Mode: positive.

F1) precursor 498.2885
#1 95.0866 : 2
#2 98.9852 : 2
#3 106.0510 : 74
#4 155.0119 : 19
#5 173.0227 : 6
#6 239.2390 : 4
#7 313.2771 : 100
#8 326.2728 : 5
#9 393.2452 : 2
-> Main product ions: 313.2771 C19H37O3+, 106.0510 C3H8NO3+. [M+H]+ of LPS 16:0, C22H44NO9P. It comes off at 18.4 min.

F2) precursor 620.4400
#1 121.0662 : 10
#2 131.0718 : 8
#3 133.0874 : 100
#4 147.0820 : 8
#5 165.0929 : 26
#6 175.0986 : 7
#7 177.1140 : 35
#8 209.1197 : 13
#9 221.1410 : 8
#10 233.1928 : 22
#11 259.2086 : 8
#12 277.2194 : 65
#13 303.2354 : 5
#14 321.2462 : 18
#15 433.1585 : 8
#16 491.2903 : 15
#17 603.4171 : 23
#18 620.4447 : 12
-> Likely formula C32H58O10 ([M+NH4]+, ion C32H62NO10+). Likely class: Benzene and substituted derivatives. It comes off at 16.9 min.
Structure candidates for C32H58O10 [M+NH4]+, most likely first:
- 0.44 Igepal CA, CC(C)(C)CC(C)(C)c1ccc(OCCOCCOCCOCCOCCOCCOCCOCCOCCO)cc1
- 0.14 CCCCCCCCc1ccc(OCCOCCOCCOCCOCCOCCOCCOCCOCCO)cc1
- 0.42 something else

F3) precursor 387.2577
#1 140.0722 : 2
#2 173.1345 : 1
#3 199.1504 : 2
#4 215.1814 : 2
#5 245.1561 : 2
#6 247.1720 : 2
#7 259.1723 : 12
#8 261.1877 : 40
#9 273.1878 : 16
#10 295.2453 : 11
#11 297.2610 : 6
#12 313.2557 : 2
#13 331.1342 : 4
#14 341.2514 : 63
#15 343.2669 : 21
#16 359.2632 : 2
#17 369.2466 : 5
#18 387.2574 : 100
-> Ion formula C24H35O4+; adduct and structure open. It comes off at 16.4 min.

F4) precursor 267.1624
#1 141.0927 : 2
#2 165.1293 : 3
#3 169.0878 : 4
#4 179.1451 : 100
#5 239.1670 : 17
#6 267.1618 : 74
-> Ion formula C15H23O4+; adduct and structure open. It comes off at 17.5 min.

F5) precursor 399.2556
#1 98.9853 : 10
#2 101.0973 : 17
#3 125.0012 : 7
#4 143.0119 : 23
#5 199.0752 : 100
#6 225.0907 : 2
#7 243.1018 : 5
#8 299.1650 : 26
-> Tri(butoxyethyl)phosphate, CCCCOCCOP(=O)(OCCOCCCC)OCCOCCCC or a close isomer (C18H39O7P, [M+H]+). Likely class: Organic phosphoric acids and derivatives. It comes off at 17.0 min.
Structure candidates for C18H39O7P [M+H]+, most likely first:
- 0.46 Tri(butoxyethyl)phosphate, CCCCOCCOP(=O)(OCCOCCCC)OCCOCCCC
- 0.54 something else

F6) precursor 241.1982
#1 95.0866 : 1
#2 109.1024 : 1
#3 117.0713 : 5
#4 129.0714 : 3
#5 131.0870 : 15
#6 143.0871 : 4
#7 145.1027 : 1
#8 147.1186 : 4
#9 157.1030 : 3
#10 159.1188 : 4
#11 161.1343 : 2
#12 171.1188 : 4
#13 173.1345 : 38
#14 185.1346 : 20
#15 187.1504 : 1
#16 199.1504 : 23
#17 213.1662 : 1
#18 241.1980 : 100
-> Main product ions: 199.1504 C15H19+, 185.1346 C14H17+, 173.1345 C13H17+, 131.0870 C10H11+. Ion formula C18H25+; adduct and structure open. It comes off at 17.9 min.

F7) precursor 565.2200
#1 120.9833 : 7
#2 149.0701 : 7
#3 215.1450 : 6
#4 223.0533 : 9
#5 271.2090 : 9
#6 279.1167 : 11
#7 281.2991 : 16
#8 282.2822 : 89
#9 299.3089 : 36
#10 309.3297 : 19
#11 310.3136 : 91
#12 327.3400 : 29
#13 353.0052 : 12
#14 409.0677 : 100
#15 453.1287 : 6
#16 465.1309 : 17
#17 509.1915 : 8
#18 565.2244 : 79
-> Unknown. It comes off at 17.3 min.

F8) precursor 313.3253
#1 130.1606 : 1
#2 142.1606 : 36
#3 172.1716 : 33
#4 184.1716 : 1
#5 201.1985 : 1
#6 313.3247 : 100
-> Likely formula C19H40N2O ([M+H]+, ion C19H41N2O+). Likely class: Carboxylic acids and derivatives. It comes off at 17.3 min.
Structure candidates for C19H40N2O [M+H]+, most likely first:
- 0.10 CCCCCCCCNCCC(=O)NCCCCCCCC (in silico)
- 0.90 something else

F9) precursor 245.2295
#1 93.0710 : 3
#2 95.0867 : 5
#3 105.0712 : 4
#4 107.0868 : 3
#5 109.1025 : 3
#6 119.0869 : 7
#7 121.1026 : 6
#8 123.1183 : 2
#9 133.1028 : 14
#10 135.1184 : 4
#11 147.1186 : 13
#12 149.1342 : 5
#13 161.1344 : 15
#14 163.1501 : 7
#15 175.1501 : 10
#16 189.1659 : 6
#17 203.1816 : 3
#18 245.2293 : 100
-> Assigned ions: 175.1501 C13H19+, 163.1501 C12H19+, 161.1344 C12H17+, 147.1186 C11H15+, 133.1028 C10H13+, 119.0869 C9H11+. Ion formula C18H29+; adduct and structure open. Possibly formed in the source. It comes off at 16.0 min.

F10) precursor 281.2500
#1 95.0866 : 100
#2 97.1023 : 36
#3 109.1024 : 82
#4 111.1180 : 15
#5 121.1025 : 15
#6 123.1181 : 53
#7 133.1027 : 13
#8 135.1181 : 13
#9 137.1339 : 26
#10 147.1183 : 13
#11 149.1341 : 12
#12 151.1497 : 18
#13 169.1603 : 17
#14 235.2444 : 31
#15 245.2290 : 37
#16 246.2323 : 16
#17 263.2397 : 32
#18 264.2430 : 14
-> Ion formula C18H33O2+; adduct and structure open. It comes off at 18.6 min.

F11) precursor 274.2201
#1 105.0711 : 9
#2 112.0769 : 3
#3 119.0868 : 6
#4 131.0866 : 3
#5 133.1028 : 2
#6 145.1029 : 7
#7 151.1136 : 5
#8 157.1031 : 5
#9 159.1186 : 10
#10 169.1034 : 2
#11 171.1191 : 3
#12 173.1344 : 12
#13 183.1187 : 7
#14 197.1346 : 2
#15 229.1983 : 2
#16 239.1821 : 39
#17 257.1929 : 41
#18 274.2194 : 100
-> Ion formula C18H28NO+; adduct and structure open. It comes off at 15.9 min.

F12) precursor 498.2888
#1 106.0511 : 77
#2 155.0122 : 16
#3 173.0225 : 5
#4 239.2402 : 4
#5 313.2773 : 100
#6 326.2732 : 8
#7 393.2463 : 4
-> [M+H]+ of LPS 16:0, C22H44NO9P. It comes off at 17.3 min.

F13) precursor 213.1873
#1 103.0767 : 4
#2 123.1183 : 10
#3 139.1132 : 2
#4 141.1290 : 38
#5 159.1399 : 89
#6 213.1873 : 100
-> Ion formula C13H25O2+; adduct and structure open. Likely class: Fatty Acyls. It comes off at 12.5 min.

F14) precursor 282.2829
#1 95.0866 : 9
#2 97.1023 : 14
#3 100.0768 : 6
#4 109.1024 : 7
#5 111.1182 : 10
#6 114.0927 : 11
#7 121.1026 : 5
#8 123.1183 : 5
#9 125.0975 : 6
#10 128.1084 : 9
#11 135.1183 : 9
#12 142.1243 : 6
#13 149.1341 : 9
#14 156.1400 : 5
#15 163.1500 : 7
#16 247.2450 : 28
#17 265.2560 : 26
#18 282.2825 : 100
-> Fragments: 265.2560 C18H33O+, 247.2450 C18H31+, 114.0927 C6H12NO+, 111.1182 C8H15+, 97.1023 C7H13+, 95.0866 C7H11+. Ion formula C18H36NO+; adduct and structure open. Likely class: Fatty Acyls. It comes off at 16.6 min.

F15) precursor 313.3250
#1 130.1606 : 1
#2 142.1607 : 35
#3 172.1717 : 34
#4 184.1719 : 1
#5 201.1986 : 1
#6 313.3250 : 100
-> Likely formula C19H40N2O ([M+H]+, ion C19H41N2O+). Likely class: Carboxylic acids and derivatives. It comes off at 16.2 min.
Structure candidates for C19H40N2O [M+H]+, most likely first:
- 0.10 CCCCCCCCNCCC(=O)NCCCCCCCC (in silico)
- 0.90 something else

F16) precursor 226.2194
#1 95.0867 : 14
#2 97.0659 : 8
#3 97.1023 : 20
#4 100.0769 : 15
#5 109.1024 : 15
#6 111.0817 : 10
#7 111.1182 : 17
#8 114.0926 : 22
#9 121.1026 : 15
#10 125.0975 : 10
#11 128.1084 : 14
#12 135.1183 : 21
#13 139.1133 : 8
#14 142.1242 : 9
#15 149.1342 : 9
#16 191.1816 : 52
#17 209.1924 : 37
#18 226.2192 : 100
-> Main product ions: 209.1924 C14H25O+, 191.1816 C14H23+. Ion formula C14H28NO+; adduct and structure open. Likely class: Fatty Acyls. It comes off at 16.1 min.

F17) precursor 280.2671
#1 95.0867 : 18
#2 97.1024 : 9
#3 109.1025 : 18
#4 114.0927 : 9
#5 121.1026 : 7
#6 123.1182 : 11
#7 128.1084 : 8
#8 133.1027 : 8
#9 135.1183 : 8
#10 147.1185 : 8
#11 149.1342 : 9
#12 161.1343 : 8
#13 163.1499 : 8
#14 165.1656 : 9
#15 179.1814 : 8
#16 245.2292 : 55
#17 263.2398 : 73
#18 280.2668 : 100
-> Fragment formulas: 263.2398 C18H31O+, 245.2292 C18H29+. Likely formula C18H33NO ([M+H]+, ion C18H34NO+). It comes off at 14.5 min.

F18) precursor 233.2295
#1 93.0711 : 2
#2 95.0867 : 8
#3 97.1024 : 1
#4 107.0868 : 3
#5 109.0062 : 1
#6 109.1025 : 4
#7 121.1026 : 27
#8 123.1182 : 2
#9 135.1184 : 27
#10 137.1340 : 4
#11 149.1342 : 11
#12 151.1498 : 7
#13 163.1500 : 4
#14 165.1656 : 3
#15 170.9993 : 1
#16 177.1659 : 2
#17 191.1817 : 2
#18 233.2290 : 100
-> Ion formula C17H29+; adduct and structure open. It comes off at 17.1 min.
Structure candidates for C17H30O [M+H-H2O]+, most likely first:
- 0.13 heptadeca-7,9,12-trien-6-ol, CCCCC=CCC=CC=CC(O)CCCCC
- 0.04 C=CCCCCCC(O)C=CC=CCCCCC (in silico)
- 0.83 something else

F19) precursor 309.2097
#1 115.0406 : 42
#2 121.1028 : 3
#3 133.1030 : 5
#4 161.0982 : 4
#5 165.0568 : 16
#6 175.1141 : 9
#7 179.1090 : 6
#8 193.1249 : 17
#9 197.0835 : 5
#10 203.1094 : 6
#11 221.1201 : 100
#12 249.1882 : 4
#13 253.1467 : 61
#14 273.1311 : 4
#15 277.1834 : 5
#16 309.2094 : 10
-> Likely formula C18H28O4 ([M+H]+, ion C18H29O4+). It comes off at 12.0 min.

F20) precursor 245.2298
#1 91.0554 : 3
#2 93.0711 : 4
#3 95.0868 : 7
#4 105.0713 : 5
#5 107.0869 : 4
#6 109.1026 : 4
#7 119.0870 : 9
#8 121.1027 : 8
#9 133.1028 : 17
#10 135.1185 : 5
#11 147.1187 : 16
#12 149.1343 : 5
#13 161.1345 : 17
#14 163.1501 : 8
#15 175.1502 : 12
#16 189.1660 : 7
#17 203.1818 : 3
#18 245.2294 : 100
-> Peaks explained: 161.1345 C12H17+, 133.1028 C10H13+. Ion formula C18H29+; adduct and structure open. It comes off at 12.2 min.
Structure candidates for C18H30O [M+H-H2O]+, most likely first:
- 0.26 octadeca-7,9,12,15-tetraen-6-ol, CCC=CCC=CCC=CC=CC(O)CCCCC
- 0.06 octadeca-3,6,10,12-tetraen-9-ol, CCC=CCC=CCC(O)C=CC=CCCCCC
- 0.04 octadeca-4,6,9,12-tetraen-3-ol, CCCCCC=CCC=CCC=CC=CC(O)CC
- 0.64 something else

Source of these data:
Sample origin: Mus musculus
Acquired on: LTQ Orbitrap Velos
Preparation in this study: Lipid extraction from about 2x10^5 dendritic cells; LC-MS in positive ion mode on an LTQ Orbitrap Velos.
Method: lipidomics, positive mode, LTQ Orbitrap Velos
Time: 24 h
Treatment: mock inoculum
Material: dendritic cells
Project: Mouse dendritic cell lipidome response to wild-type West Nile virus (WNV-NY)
Tags: omics, proteomics, West Nile virus
